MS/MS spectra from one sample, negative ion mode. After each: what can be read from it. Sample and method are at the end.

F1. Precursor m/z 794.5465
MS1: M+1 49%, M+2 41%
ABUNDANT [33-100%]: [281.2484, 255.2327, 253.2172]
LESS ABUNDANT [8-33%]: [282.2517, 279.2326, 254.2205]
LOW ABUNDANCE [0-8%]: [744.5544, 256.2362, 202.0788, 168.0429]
Unknown. Eluted at 3.0 min. Collision energy 30.

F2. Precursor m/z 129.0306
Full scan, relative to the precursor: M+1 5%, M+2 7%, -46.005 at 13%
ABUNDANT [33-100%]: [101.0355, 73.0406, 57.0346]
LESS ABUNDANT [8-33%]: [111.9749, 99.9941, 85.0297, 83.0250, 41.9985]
Ion formula C4H5N2O3-; adduct and structure open. Estimated probability 0.98. Eluted at 3.0 min. Collision energy 30.
Peak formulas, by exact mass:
  m/z 41.9985 CNO-
  m/z 57.0346 C3H5O-
  m/z 73.0406 C2H5N2O-
  m/z 83.0250 C3H3N2O-
  m/z 101.0355 C3H5N2O2-

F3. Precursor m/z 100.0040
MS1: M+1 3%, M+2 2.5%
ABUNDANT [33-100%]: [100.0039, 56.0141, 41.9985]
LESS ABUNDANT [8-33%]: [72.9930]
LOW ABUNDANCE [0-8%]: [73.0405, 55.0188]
Ion formula C3H2NO3-; adduct and structure open. Estimated probability 1.00. Eluted at 3.1 min. Collision energy 30.
Peak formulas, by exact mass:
  m/z 41.9985 CNO-
  m/z 56.0141 C2H2NO-
  m/z 72.9930 C2HO3-
  m/z 100.0039 precursor

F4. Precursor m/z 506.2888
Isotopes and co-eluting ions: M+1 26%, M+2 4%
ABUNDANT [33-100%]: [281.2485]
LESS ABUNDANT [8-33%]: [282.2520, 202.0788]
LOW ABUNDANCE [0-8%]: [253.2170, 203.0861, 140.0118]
Ion C24H45NO8P-, likely [M-H]- of C24H46NO8P; structure open. Estimated probability 0.98. Eluted at 3.2 min. Collision energy 30.
Ranked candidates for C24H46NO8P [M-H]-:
  CCCCCCCCC=CCCCCCCCC(=O)OCC(COP(=O)(O)OCCN)OC=O (in silico) (0.15)
  CCCCCCCCC=CCCCCCCCC(=O)OC(COC=O)COP(=O)(O)OCCN (in silico) (0.08)
  something else (0.77)
Peak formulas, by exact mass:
  m/z 140.0118 C2H7NO4P-
  m/z 253.2170 C16H29O2-
  m/z 281.2485 C18H33O2-

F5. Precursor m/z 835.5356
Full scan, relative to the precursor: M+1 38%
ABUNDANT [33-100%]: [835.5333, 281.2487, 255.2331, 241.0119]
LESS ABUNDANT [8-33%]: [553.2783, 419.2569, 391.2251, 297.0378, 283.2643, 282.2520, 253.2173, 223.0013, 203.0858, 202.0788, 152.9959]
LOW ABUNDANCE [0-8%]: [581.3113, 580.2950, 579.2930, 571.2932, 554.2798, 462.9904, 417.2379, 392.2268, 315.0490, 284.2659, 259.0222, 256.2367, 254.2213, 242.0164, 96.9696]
Lipid: PI 34:1 (C43H81O13P, [M-H]-). Eluted at 3.3 min. Collision energy 30.
Peak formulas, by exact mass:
  m/z 96.9696 H2O4P-
  m/z 152.9959 C3H6O5P-
  m/z 223.0013 C6H8O7P-
  m/z 241.0119 C6H10O8P-
  m/z 253.2173 C16H29O2-
  m/z 255.2331 C16H31O2-
  m/z 259.0222 C6H12O9P-
  m/z 281.2487 C18H33O2-
  m/z 283.2643 C18H35O2-
  m/z 297.0378 C9H14O9P-
  m/z 315.0490 C9H16O10P-
  m/z 391.2251 C19H36O6P-
  m/z 419.2569 C21H40O6P-
  m/z 553.2783 C25H46O11P-
  m/z 579.2930 C27H48O11P-
  m/z 835.5333 precursor

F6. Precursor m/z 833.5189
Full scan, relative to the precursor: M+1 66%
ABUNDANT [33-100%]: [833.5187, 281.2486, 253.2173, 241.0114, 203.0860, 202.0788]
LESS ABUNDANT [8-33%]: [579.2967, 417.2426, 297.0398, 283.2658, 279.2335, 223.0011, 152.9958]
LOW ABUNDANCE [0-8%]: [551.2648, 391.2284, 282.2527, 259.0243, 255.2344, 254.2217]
Level 3: PI 16:1_18:1 | C43H79O13P | [M-H]-. Eluted at 3.3 min. Collision energy 30.
Peak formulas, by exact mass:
  m/z 152.9958 C3H6O5P-
  m/z 223.0011 C6H8O7P-
  m/z 241.0114 C6H10O8P-
  m/z 253.2173 C16H29O2-
  m/z 259.0243 C13H7O6-
  m/z 279.2335 C18H31O2-
  m/z 281.2486 C18H33O2-
  m/z 297.0398 C16H9O6-
  m/z 391.2284 C26H31O3-
  m/z 417.2426 C28H33O3-
  m/z 833.5187 precursor

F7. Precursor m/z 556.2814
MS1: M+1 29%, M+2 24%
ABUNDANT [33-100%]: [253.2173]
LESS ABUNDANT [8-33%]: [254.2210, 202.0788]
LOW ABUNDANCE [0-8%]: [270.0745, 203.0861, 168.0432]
No confident match or formula. Eluted at 3.3 min. Collision energy 30.

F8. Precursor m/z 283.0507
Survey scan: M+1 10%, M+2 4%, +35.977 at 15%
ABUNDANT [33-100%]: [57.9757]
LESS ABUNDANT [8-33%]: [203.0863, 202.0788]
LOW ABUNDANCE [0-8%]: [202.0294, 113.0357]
Level 4: C10H12N4O4S | [M-H]-. Eluted at 3.4 min. Collision energy 30.
Peak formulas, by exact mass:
  m/z 57.9757 CNS-
  m/z 113.0357 C4H5N2O2-
  m/z 202.0294 C6H8N3O3S-

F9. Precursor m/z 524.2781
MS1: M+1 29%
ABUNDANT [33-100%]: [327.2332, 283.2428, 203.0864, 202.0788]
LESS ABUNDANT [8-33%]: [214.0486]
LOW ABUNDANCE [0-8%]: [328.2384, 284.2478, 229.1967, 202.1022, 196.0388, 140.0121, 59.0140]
Level 3: LPE 22:6 | C27H44NO7P | [M-H]-. Eluted at 3.4 min. Collision energy 30.
Peak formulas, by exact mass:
  m/z 59.0140 C2H3O2-
  m/z 140.0121 C2H7NO4P-
  m/z 196.0388 C5H11NO5P-
  m/z 214.0486 C5H13NO6P-
  m/z 229.1967 C17H25-
  m/z 283.2428 C21H31-
  m/z 327.2332 C22H31O2-

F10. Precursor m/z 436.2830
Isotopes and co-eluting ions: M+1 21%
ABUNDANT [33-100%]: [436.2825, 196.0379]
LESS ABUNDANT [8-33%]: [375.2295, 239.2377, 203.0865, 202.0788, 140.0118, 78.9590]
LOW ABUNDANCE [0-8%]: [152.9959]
Ion formula C21H43NO6P-; adduct and structure open. Estimated probability 1.00. Eluted at 3.4 min. Collision energy 30.
Peak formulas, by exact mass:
  m/z 78.9590 O3P-
  m/z 140.0118 C2H7NO4P-
  m/z 152.9959 C3H6O5P-
  m/z 196.0379 C5H11NO5P-
  m/z 239.2377 C16H31O-
  m/z 375.2295 C19H36O5P-
  m/z 436.2825 precursor

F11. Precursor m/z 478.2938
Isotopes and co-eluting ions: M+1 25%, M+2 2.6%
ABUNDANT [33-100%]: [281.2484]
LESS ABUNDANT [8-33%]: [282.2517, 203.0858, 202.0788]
Lipid: LPE 18:1 (C23H46NO7P, [M-H]-). Eluted at 3.4 min. Collision energy 30.
Peak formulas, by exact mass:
  m/z 281.2484 C18H33O2-

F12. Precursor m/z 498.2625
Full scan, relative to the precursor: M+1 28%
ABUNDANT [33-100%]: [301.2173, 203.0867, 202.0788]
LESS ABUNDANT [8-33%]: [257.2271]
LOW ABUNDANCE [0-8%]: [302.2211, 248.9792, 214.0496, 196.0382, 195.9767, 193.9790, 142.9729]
lysophosphatidylethanolamine; LPE 20:5; C25H42NO7P; [M-H]-. Double-bond position and branching are not determined. Eluted at 3.4 min. Collision energy 30.
Peak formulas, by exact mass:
  m/z 196.0382 C5H11NO5P-
  m/z 257.2271 C19H29-
  m/z 301.2173 C20H29O2-

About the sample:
MS platform: Thermo Orbitrap Exploris 120
Sample metadata: run type: pooled QC; material: Tumor cells; chromatography: HILIC; ACQUITY UPLC BEH Amide (150 x 2.1 mm, 1.7 μm)
Data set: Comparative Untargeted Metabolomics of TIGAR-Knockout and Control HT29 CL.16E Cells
